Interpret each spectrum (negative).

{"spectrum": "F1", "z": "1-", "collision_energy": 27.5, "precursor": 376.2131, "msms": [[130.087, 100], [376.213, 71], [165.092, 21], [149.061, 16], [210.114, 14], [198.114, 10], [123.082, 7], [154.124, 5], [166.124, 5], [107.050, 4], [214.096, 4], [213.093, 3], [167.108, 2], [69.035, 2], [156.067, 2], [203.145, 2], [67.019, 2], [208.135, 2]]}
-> Ion C21H30NO5-, likely [M-H]- of C21H31NO5; structure open. Estimated probability 0.99.
Ranked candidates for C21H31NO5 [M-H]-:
  CCC(C)C(NC(=O)C=C(C)C=CC1(O)C(C)=CC(=O)CC1(C)C)C(=O)O 44%
  CC(C=CC1(O)C(C)=CC(=O)CC1(C)C)=CC(=O)NC(CC(C)C)C(=O)O 6%
  something else 50%
Fragment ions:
  m/z 107.050 C7H7O-
  m/z 123.082 C8H11O-
  m/z 130.087 C6H12NO2-
  m/z 149.061 C9H9O2-
  m/z 154.124 C9H16NO-
  m/z 165.092 C10H13O2-
  m/z 166.124 C10H16NO-
  m/z 198.114 C10H16NO3- (C11H14O2 lost)
  m/z 210.114 C11H16NO3- (C10H14O2 lost)
  m/z 376.213 C21H30NO5- precursor

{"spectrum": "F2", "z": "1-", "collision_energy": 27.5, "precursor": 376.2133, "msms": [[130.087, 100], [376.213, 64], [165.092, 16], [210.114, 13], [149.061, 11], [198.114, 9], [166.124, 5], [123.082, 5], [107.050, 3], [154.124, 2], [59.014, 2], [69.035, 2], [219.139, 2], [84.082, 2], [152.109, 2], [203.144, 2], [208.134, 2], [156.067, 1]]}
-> Ion C21H30NO5-, likely [M-H]- of C21H31NO5; structure open. Estimated probability 0.99.
Ranked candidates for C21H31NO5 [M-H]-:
  CCC(C)C(NC(=O)C=C(C)C=CC1(O)C(C)=CC(=O)CC1(C)C)C(=O)O 44%
  CC(C=CC1(O)C(C)=CC(=O)CC1(C)C)=CC(=O)NC(CC(C)C)C(=O)O 6%
  something else 50%
Fragment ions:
  m/z 123.082 C8H11O-
  m/z 130.087 C6H12NO2-
  m/z 149.061 C9H9O2-
  m/z 165.092 C10H13O2-
  m/z 166.124 C10H16NO-
  m/z 198.114 C10H16NO3- (C11H14O2 lost)
  m/z 210.114 C11H16NO3- (C10H14O2 lost)
  m/z 376.213 C21H30NO5- precursor

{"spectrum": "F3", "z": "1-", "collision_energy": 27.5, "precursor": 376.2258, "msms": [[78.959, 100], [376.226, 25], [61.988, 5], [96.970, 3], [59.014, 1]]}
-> Ion C18H35NO5P-, likely [M-H]- of C18H36NO5P; structure open. Estimated probability 0.98.
Fragment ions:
  m/z 78.959 O3P-
  m/z 376.226 C18H35NO5P- precursor

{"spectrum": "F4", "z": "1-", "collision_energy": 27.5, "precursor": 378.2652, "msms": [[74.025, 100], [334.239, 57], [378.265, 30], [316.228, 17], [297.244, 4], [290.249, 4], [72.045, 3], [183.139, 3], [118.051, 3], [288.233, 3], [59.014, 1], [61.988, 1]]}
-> Ion C22H36NO4-, likely [M-H]- of C22H37NO4; structure open. Estimated probability 0.99.
Fragment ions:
  m/z 74.025 C2H4NO2-
  m/z 290.249 C19H32NO- (C3H4O3 lost)
  m/z 297.244 C18H33O3- (C4H3NO lost)
  m/z 316.228 C20H30NO2- (C2H6O2 lost)
  m/z 334.239 C20H32NO3- (C2H4O lost)
  m/z 378.265 C22H36NO4- precursor

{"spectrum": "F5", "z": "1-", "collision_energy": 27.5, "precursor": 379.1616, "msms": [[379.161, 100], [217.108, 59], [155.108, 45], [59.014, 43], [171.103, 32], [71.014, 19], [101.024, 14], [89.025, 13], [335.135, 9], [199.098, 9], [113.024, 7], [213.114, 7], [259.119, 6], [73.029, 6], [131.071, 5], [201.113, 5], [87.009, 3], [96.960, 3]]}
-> Ion C16H27O10-, likely [M-H]- of C16H28O10; structure open. Estimated probability 0.98.
Fragment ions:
  m/z 59.014 C2H3O2-
  m/z 71.014 C3H3O2-
  m/z 73.029 C3H5O2-
  m/z 87.009 C3H3O3-
  m/z 89.025 C3H5O3-
  m/z 101.024 C4H5O3-
  m/z 113.024 C5H5O3-
  m/z 131.071 C6H11O3-
  m/z 155.108 C9H15O2-
  m/z 171.103 C9H15O3-
  m/z 199.098 C10H15O4- (C6H12O6 lost)
  m/z 201.113 C10H17O4- (C6H10O6 lost)
  m/z 217.108 C10H17O5- (C6H10O5 lost)
  m/z 259.119 C12H19O6- (C4H8O4 lost)
  m/z 335.135 C14H23O9- (C2H4O lost)
  m/z 379.161 C16H27O10- precursor

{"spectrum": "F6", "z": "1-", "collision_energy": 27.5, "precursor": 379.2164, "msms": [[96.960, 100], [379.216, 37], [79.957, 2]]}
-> Ion C18H35O6S-, likely [M-H]- of C18H36O6S; structure open. Estimated probability 0.99.
Ranked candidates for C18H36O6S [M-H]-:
  10-sulfooxyoctadecanoic acid, CCCCCCCCC(CCCCCCCCC(=O)O)OS(=O)(=O)O 16%
  9-sulfooxyoctadecanoic acid, CCCCCCCCCC(CCCCCCCC(=O)O)OS(=O)(=O)O 14%
  CCCCCCC(CCCCCCCCCCC(=O)O)OS(=O)(=O)O (in silico) 7%
  something else 63%
Fragment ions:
  m/z 96.960 HO4S-
  m/z 379.216 C18H35O6S- precursor

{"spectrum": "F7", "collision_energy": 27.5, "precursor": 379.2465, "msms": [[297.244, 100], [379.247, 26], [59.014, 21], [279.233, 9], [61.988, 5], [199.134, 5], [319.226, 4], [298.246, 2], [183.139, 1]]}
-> No annotation.

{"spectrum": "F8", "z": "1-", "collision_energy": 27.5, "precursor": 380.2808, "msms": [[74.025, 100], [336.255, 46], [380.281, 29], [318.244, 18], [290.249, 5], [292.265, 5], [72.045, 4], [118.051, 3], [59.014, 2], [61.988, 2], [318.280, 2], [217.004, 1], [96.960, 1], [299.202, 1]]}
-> Ion C22H38NO4-, likely [M-H]- of C22H39NO4; structure open. Estimated probability 0.99.
Fragment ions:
  m/z 72.045 C3H6NO-
  m/z 74.025 C2H4NO2-
  m/z 290.249 C19H32NO- (C3H6O3 lost)
  m/z 318.244 C20H32NO2- (C2H6O2 lost)
  m/z 336.255 C20H34NO3- (C2H4O lost)
  m/z 380.281 C22H38NO4- precursor

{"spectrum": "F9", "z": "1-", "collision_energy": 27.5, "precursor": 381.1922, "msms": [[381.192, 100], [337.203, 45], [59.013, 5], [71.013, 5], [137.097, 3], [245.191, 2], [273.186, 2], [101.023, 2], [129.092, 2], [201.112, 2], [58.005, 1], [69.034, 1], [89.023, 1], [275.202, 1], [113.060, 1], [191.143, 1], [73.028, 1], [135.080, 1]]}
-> Ion C20H29O7-, likely [M-H]- of C20H30O7; structure open. Estimated probability 0.96.
Fragment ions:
  m/z 59.013 C2H3O2-
  m/z 71.013 C3H3O2-
  m/z 137.097 C9H13O-
  m/z 245.191 C17H25O- (C3H4O6 lost)
  m/z 273.186 C18H25O2- (C2H4O5 lost)
  m/z 337.203 C19H29O5- (CO2 lost)
  m/z 381.192 C20H29O7- precursor

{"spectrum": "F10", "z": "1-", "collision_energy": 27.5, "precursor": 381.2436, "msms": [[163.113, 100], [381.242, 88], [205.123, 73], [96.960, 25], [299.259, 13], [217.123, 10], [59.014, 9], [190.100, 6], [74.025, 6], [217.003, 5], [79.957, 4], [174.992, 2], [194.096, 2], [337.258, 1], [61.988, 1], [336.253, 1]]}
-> Ion C25H33O3-, likely [M-H]- of C25H34O3; structure open. Estimated probability 0.99.
Ranked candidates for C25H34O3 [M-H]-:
  CC(=O)Oc1c(Cc2cc(C)cc(C(C)(C)C)c2O)cc(C)cc1C(C)(C)C 18%
  something else 82%
Fragment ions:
  m/z 59.014 C2H3O2-
  m/z 163.113 C11H15O-
  m/z 205.123 C13H17O2- (C12H16O lost)
  m/z 217.123 C14H17O2- (C11H16O lost)
  m/z 381.242 C25H33O3- precursor

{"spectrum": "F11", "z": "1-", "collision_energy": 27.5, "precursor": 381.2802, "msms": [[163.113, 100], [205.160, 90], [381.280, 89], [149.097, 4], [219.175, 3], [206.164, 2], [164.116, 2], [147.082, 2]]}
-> Ion C26H37O2-, likely [M-H]- of C26H38O2; structure open. Likely class: Benzene and substituted derivatives. Estimated probability 0.99.
Ranked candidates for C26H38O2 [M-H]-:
  Cc1cc(Cc2cc(C(C)(C)C)cc(C(C)(C)C)c2O)c(O)c(C(C)(C)C)c1 44%
  something else 56%
Fragment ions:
  m/z 149.097 C10H13O-
  m/z 163.113 C11H15O-
  m/z 205.160 C14H21O- (C12H16O lost)
  m/z 381.280 C26H37O2- precursor

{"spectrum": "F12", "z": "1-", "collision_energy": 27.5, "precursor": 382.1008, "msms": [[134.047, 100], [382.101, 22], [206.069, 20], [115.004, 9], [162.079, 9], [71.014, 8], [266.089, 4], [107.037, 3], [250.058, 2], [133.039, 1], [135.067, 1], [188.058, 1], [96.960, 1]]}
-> S-N6-succinyladenosine, C14H17N5O8, [M-H]-, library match (level 2). SMILES O=C(O)CC(Nc1ncnc2c1ncn2C1OC(CO)C(O)C1O)C(=O)O. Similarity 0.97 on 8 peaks.
Fragment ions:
  m/z 71.014 C3H3O2-
  m/z 115.004 C4H3O4-
  m/z 134.047 C5H4N5- deprotonated adenine
  m/z 162.079 C7H8N5-
  m/z 188.058 C8H6N5O- (C6H10O7 lost)
  m/z 206.069 C8H8N5O2- (C6H8O6 lost)
  m/z 250.058 C9H8N5O4- (C5H8O4 lost)
  m/z 266.089 C10H12N5O4- (C4H4O4 lost)
  m/z 382.101 C14H16N5O8- precursor

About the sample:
Species named by the depositors: Zea mays
MS platform: Q Exactive
Dataset: Reference metabolome of Zea mays, several tissues, redundant spectra removed
